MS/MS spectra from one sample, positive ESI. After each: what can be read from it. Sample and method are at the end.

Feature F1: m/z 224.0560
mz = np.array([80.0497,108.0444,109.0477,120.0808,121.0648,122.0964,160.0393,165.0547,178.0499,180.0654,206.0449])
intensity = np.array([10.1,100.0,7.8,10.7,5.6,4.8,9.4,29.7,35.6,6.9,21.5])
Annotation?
C10H10NO5+; most likely C10H9NO5 as [M+H]+. No structure assigned. Estimated probability 0.73. RT 43 s.
Possible structures for C10H9NO5 [M+H]+ (probability): 0.09 O=Cc1ccc2n1C(CC(=O)O)C(=O)OC2 (in silico); 0.04 O=C1C=CC(=NC(CC(=O)O)C(=O)O)C=C1 (in silico); 0.87 not listed
Peaks: 206.0449 C10H8NO4+ (loss of H2O); 180.0654 C9H10NO3+ (loss of CO2); 178.0499 C9H8NO3+ (loss of CH2O2); 165.0547 C9H9O3+ (loss of CHNO2); 160.0393 C9H6NO2+ (loss of CH2O2 + H2O); 121.0648 C8H9O+; 108.0444 C6H6NO+; 80.0497 C5H6N+

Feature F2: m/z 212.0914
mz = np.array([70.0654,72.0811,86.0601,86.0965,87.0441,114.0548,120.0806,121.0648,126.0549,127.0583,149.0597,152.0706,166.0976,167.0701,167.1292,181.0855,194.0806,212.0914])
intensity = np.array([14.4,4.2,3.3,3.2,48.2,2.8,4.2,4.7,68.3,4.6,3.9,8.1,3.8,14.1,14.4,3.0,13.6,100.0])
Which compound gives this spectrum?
C10H14NO4+; most likely C10H13NO4 as [M+H]+. No structure assigned. Estimated probability 0.83. RT 33 s.
Peaks: 212.0914 C10H14NO4+ precursor; 194.0806 C10H12NO3+ (loss of H2O); 167.0701 C9H11O3+ (loss of CH3NO); 152.0706 C8H10NO2+ (loss of C2H4O2); 149.0597 C9H9O2+ (loss of CH5NO2); 126.0549 C6H8NO2+ (loss of C4H6O2); 121.0648 C8H9O+ (loss of C2H5NO3); 120.0806 C8H10N+ (loss of C2H4O4); 114.0548 C5H8NO2+ (loss of C5H6O2); 87.0441 C4H7O2+; 86.0601 C4H8NO+; 72.0811 C4H10N+; 70.0654 C4H8N+

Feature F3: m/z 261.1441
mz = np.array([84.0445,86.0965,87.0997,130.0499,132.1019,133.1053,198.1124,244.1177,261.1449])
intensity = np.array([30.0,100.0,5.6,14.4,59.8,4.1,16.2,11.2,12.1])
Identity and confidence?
C11H20N2O5, seen as [M+H]+. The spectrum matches gamma-Glutamylleucine, CC(C)CC(NC(=O)CCC(N)C(=O)O)C(=O)O (MSI level 2). No standard was run, so an isomer is possible. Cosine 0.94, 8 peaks. RT 58 s.
Peaks: 261.1449 C11H21N2O5+ precursor; 244.1177 C11H18NO5+ (loss of NH3); 198.1124 C10H16NO3+ (loss of CH5NO2); 132.1019 C6H14NO2+; 130.0499 C5H8NO3+; 86.0965 C5H12N+; 84.0445 C4H6NO+

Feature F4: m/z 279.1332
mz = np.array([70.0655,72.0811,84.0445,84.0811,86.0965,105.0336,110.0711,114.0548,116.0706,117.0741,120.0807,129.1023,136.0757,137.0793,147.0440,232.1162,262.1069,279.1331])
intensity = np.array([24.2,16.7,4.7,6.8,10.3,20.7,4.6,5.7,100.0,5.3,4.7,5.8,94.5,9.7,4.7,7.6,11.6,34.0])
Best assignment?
Tentative: tyrosyl-proline (C14H18N2O4, [M+H]+), NC(Cc1ccc(O)cc1)C(=O)N1CCCC1C(=O)O, or a close isomer. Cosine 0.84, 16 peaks. RT 46 s.
Peaks: 279.1331 C14H19N2O4+ precursor; 262.1069 C14H16NO4+ (loss of NH3); 147.0440 C9H7O2+; 136.0757 C8H10NO+; 120.0807 C8H10N+; 116.0706 C5H10NO2+; 114.0548 C5H8NO2+; 86.0965 C5H12N+; 84.0811 C5H10N+; 84.0445 C4H6NO+; 72.0811 C4H10N+; 70.0655 C4H8N+

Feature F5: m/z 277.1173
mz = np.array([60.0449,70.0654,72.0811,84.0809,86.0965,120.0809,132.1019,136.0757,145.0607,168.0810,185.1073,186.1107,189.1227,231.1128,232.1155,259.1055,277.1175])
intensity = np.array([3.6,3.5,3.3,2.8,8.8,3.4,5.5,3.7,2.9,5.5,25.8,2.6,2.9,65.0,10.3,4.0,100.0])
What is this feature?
C14H17N2O4+; most likely C14H16N2O4 as [M+H]+. No structure assigned. Likely class: Carboxylic acids and derivatives. Estimated probability 0.95. RT 50 s.
Peaks: 277.1175 C14H17N2O4+ precursor; 231.1128 C13H15N2O2+ (loss of CH2O2); 185.1073 C12H13N2+ (loss of C2H4O4); 168.0810 C12H10N+; 145.0607 C5H9N2O3+; 136.0757 C8H10NO+; 120.0809 C8H10N+; 86.0965 C5H12N+; 84.0809 C5H10N+; 72.0811 C4H10N+; 70.0654 C4H8N+; 60.0449 C2H6NO+

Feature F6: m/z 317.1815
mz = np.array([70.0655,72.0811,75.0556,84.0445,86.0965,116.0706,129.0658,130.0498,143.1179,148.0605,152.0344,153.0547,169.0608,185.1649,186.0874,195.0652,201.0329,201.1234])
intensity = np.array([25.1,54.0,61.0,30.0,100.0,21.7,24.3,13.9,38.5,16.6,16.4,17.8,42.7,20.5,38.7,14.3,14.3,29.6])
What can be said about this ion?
C13H25N4O5+; most likely C13H24N4O5 as [M+H]+. No structure assigned. Likely class: Carboxylic acids and derivatives. Estimated probability 0.97. RT 37 s.
Peaks: 201.1234 C9H17N2O3+; 195.0652 C10H11O4+; 186.0874 C7H12N3O3+; 185.1649 C10H21N2O+; 169.0608 C7H9N2O3+; 153.0547 C8H9O3+; 152.0344 C7H6NO3+; 148.0605 C5H10NO4+; 143.1179 C7H15N2O+; 130.0498 C5H8NO3+; 129.0658 C5H9N2O2+; 116.0706 C5H10NO2+; 86.0965 C5H12N+; 84.0445 C4H6NO+; 75.0556 C2H7N2O+; 72.0811 C4H10N+; 70.0655 C4H8N+

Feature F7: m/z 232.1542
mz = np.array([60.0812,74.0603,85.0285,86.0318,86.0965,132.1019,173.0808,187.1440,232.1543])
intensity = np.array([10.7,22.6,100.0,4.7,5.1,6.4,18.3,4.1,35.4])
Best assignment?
[M+H]+ of CAR 4:0, C11H21NO4; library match, given at the level the spectrum supports. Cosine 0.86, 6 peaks. RT 38 s.
Peaks: 232.1543 C11H22NO4+ precursor; 173.0808 C8H13O4+ (loss of C3H9N); 85.0285 C4H5O2+; 60.0812 C3H10N+

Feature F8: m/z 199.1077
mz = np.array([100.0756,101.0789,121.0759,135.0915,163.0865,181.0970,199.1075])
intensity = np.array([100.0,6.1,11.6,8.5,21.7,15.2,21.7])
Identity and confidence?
C9H15N2O3+; most likely C9H14N2O3 as [M+H]+. No structure assigned. Estimated probability 0.89. RT 32 s.
Possible structures for C9H14N2O3 [M+H]+ (probability): 0.10 2-Methyl-3-(2',3',4'-trihydroxybutyl)pyrazine, Cc1nccnc1CC(O)C(O)CO; 0.08 4-(6-methylpyrazin-2-yl)butane-1,2,3-triol, Cc1cncc(CC(O)C(O)CO)n1; 0.82 not listed
Peaks: 199.1075 C9H15N2O3+ precursor; 181.0970 C9H13N2O2+ (loss of H2O); 163.0865 C9H11N2O+ (loss of 2 H2O); 135.0915 C8H11N2+ (loss of CH2O2 + H2O); 121.0759 C7H9N2+ (loss of C2H6O3); 100.0756 C5H10NO+ (loss of C4H5NO2)

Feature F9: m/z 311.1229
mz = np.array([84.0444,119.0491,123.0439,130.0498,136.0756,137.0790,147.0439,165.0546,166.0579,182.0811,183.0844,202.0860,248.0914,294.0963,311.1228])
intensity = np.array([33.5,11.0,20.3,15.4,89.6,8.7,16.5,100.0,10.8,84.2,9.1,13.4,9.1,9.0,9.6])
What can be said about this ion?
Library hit: Glutamyltyrosine; C14H18N2O6; [M+H]+; C(c1ccc(O)cc1)C(N=C(O)CCC(N)C(=O)O)C(=O)O. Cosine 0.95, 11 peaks. RT 34 s.
Peaks: 311.1228 C14H19N2O6+ precursor; 294.0963 C14H16NO6+ (loss of NH3); 248.0914 C13H14NO4+ (loss of CH5NO2); 202.0860 C12H12NO2+; 182.0811 C9H12NO3+; 165.0546 C9H9O3+; 147.0439 C9H7O2+; 136.0756 C8H10NO+ tyrosine immonium; 130.0498 C5H8NO3+; 123.0439 C7H7O2+; 119.0491 C8H7O+; 84.0444 C4H6NO+

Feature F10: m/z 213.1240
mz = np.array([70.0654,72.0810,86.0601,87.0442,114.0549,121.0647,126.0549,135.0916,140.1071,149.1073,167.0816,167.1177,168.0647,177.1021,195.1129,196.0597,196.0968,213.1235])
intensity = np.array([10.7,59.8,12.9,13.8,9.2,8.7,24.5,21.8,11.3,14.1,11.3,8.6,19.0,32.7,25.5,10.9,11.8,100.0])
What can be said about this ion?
C10H17N2O3+; most likely C10H16N2O3 as [M+H]+. No structure assigned. Estimated probability 0.91. RT 47 s.
Peaks: 213.1235 C10H17N2O3+ precursor; 196.0968 C10H14NO3+ (loss of NH3); 195.1129 C10H15N2O2+ (loss of H2O); 177.1021 C10H13N2O+ (loss of 2 H2O); 168.0647 C8H10NO3+ (loss of C2H7N); 167.1177 C9H15N2O+ (loss of CH2O2); 167.0816 C8H11N2O2+ (loss of C2H6O); 149.1073 C9H13N2+ (loss of CH2O2 + H2O); 140.1071 C8H14NO+ (loss of C2H3NO2); 135.0916 C8H11N2+ (loss of C2H6O3); 126.0549 C6H8NO2+ (loss of C4H9NO); 121.0647 C8H9O+ (loss of C2H8N2O2); 114.0549 C5H8NO2+ (loss of C5H9NO); 87.0442 C4H7O2+; 86.0601 C4H8NO+; 72.0810 C4H10N+; 70.0654 C4H8N+

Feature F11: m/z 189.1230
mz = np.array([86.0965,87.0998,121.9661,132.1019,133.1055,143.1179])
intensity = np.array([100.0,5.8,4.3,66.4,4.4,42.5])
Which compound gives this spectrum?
Ion formula C8H17N2O3+; adduct and structure open. Estimated probability 1.00. RT 40 s.
Peaks: 143.1179 C7H15N2O+ (loss of CH2O2); 132.1019 C6H14NO2+ (loss of C2H3NO); 86.0965 C5H12N+

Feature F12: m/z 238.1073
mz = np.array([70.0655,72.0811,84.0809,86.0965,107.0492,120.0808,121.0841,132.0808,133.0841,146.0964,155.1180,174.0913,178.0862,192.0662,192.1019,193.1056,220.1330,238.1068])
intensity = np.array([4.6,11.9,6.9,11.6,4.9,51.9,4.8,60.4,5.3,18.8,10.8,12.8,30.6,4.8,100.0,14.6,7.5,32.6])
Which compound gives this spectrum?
C12H16NO4+; most likely C12H15NO4 as [M+H]+. No structure assigned. Estimated probability 0.98. RT 41 s.
Possible structures for C12H15NO4 [M+H]+ (probability): 0.10 2-[(2-methoxyacetyl)amino]-3-phenylpropanoic acid, COCC(=O)NC(Cc1ccccc1)C(=O)O; 0.05 2-(2-carboxyethylamino)-3-phenylpropanoic acid, O=C(O)CCNC(Cc1ccccc1)C(=O)O (in silico); 0.85 not listed
Peaks: 238.1068 C12H16NO4+ precursor; 192.1019 C11H14NO2+ (loss of CH2O2); 192.0662 C10H10NO3+ (loss of C2H6O); 178.0862 C10H12NO2+ (loss of C2H4O2); 174.0913 C11H12NO+ (loss of CH2O2 + H2O); 146.0964 C10H12N+ (loss of C2H4O4); 132.0808 C9H10N+; 120.0808 C8H10N+; 107.0492 C7H7O+; 86.0965 C5H12N+; 84.0809 C5H10N+; 72.0811 C4H10N+; 70.0655 C4H8N+

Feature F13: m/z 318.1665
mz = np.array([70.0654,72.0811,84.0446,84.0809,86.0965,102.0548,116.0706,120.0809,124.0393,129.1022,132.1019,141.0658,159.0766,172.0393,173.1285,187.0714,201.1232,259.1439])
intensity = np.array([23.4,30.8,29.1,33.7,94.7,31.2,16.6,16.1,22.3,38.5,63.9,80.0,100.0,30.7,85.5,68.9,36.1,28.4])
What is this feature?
C13H24N3O6+; most likely C13H23N3O6 as [M+H]+. No structure assigned. Estimated probability 0.97. RT 52 s.
Peaks: 201.1232 C9H17N2O3+; 187.0714 C7H11N2O4+; 173.1285 C8H17N2O2+; 172.0393 C10H6NO2+; 159.0766 C6H11N2O3+; 141.0658 C6H9N2O2+; 132.1019 C6H14NO2+; 129.1022 C6H13N2O+; 124.0393 C6H6NO2+; 120.0809 C8H10N+; 116.0706 C5H10NO2+; 102.0548 C4H8NO2+; 86.0965 C5H12N+; 84.0809 C5H10N+; 84.0446 C4H6NO+; 72.0811 C4H10N+; 70.0654 C4H8N+

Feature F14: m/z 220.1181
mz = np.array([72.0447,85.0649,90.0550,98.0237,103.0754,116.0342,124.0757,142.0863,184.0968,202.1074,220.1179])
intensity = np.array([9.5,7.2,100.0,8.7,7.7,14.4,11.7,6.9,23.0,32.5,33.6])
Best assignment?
[M+H]+, C9H17NO5, C(CNC(=O)C(O)C(C)(C)CO)C(=O)O, pantothenic acid [level 2]. RT 42 s.
Peaks: 220.1179 C9H18NO5+ precursor; 202.1074 C9H16NO4+ (loss of H2O); 184.0968 C9H14NO3+ (loss of 2 H2O); 142.0863 C7H12NO2+ (loss of C2H6O3); 124.0757 C7H10NO+ (loss of C2H8O4); 116.0342 C4H6NO3+; 103.0754 C5H11O2+; 98.0237 C4H4NO2+; 90.0550 C3H8NO2+; 85.0649 C5H9O+; 72.0447 C3H6NO+

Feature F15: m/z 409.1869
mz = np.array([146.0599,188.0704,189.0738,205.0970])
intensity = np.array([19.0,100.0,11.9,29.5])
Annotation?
Ion formula C22H25N4O4+; adduct and structure open. Likely class: Indoles and derivatives. Estimated probability 0.99. RT 56 s.
Possible structures for C11H12N2O2 [2M+H]+ (probability): 0.30 Tryptophan, NC(Cc1c[nH]c2ccccc12)C(=O)O; 0.70 not listed
Peaks: 205.0970 C11H13N2O2+; 188.0704 C11H10NO2+; 146.0599 C9H8NO+

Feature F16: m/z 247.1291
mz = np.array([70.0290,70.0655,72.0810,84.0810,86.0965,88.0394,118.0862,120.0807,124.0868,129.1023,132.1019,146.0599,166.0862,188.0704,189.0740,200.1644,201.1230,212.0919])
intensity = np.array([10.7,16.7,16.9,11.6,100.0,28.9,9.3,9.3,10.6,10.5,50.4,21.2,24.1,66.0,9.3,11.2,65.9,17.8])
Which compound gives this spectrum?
C10H19N2O5+; most likely C10H18N2O5 as [M+H]+. No structure assigned. Estimated probability 0.98. RT 54 s.
Peaks: 212.0919 C10H14NO4+ (loss of H2O + NH3); 201.1230 C9H17N2O3+ (loss of CH2O2); 166.0862 C9H12NO2+ (loss of CH7NO3); 146.0599 C9H8NO+; 132.1019 C6H14NO2+; 129.1023 C6H13N2O+; 120.0807 C8H10N+; 118.0862 C5H12NO2+; 88.0394 C3H6NO2+; 86.0965 C5H12N+; 84.0810 C5H10N+; 72.0810 C4H10N+; 70.0655 C4H8N+; 70.0290 C3H4NO+

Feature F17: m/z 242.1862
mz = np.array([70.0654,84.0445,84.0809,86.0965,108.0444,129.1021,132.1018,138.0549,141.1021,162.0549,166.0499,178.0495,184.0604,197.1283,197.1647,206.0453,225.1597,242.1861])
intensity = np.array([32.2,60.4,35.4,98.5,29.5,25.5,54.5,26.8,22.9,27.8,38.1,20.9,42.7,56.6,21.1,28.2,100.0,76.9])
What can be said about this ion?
Best ion formula, uncertain: C12H24N3O2+. Estimated probability 0.59. RT 44 s.
Possible structures for C12H23N3O2 [M+H]+ (probability): 0.18 3-(4-aminobutyl)-6-(2-methylpropyl)piperazine-2,5-dione, CC(C)CC1NC(=O)C(CCCCN)NC1=O; 0.04 3-(4-aminobutyl)-6-[(2S)-butan-2-yl]piperazine-2,5-dione, CCC(C)C1NC(=O)C(CCCCN)NC1=O (in silico); 0.78 not listed
Peaks: 242.1861 C12H24N3O2+ precursor; 225.1597 C12H21N2O2+ (loss of NH3); 197.1647 C11H21N2O+ (loss of CH3NO); 197.1283 C10H17N2O2+ (loss of C2H7N); 141.1021 C7H13N2O+; 132.1018 C6H14NO2+; 129.1021 C6H13N2O+; 108.0444 C6H6NO+; 86.0965 C5H12N+; 84.0809 C5H10N+; 84.0445 C4H6NO+; 70.0654 C4H8N+

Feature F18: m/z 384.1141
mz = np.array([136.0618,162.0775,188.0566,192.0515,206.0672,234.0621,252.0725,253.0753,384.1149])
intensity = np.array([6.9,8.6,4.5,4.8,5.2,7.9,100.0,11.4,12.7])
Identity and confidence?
Neutral formula C14H17N5O8 ([M+H]+); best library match S-N6-succinyladenosine, SMILES O=C(O)CC(Nc1ncnc2c1ncn2C1OC(CO)C(O)C1O)C(=O)O. RT 38 s.
Peaks: 384.1149 C14H18N5O8+ precursor; 252.0725 C9H10N5O4+; 192.0515 C7H6N5O2+; 188.0566 C8H6N5O+; 162.0775 C7H8N5+; 136.0618 C5H6N5+ protonated adenine

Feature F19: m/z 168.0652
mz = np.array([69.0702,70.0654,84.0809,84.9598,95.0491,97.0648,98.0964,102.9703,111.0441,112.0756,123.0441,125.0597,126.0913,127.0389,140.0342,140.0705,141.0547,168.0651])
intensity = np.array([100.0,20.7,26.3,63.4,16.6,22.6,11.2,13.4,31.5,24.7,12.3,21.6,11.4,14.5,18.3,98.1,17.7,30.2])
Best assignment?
Ion formula C8H10NO3+; adduct and structure open. Estimated probability 0.99. RT 48 s.
Peaks: 168.0651 C8H10NO3+ precursor; 141.0547 C7H9O3+ (loss of HCN); 140.0705 C7H10NO2+ (loss of CO); 140.0342 C6H6NO3+ (loss of C2H4); 127.0389 C6H7O3+ (loss of C2H3N); 125.0597 C7H9O2+ (loss of HNCO); 123.0441 C7H7O2+ (loss of CH3NO); 112.0756 C6H10NO+ (loss of C2O2); 111.0441 C6H7O2+ (loss of C2H3NO); 97.0648 C6H9O+ (loss of C2HNO2); 95.0491 C6H7O+ (loss of C2H3NO2); 84.0809 C5H10N+ (loss of C3O3); 70.0654 C4H8N+ (loss of C4H2O3); 69.0702 C5H9+ (loss of C3HNO3)

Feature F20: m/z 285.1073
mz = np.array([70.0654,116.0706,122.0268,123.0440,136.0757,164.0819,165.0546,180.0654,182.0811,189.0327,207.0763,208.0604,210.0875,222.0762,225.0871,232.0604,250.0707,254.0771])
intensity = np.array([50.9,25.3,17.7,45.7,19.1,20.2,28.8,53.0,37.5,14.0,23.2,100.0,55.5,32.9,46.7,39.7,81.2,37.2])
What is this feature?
Ion formula C12H17N2O6+; adduct and structure open. Estimated probability 0.99. RT 36 s.
Peaks: 250.0707 C12H12NO5+ (loss of H2O + NH3); 232.0604 C12H10NO4+ (loss of 2 H2O + NH3); 225.0871 C10H13N2O4+ (loss of C2H4O2); 222.0762 C11H12NO4+ (loss of CH5NO2); 210.0875 C11H14O4+•; 208.0604 C10H10NO4+ (loss of C2H7NO2); 207.0763 C10H11N2O3+ (loss of C2H6O3); 182.0811 C9H12NO3+; 180.0654 C9H10NO3+; 165.0546 C9H9O3+; 136.0757 C8H10NO+; 123.0440 C7H7O2+; 116.0706 C5H10NO2+; 70.0654 C4H8N+

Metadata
Organism or sample type: Mus musculus
Mass spectrometer: Q Exactive
Study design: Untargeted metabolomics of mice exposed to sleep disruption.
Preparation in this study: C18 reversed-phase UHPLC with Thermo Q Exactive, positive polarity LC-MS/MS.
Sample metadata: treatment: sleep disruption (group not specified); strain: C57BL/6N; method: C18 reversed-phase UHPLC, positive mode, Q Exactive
Project: ONR MouseStudy
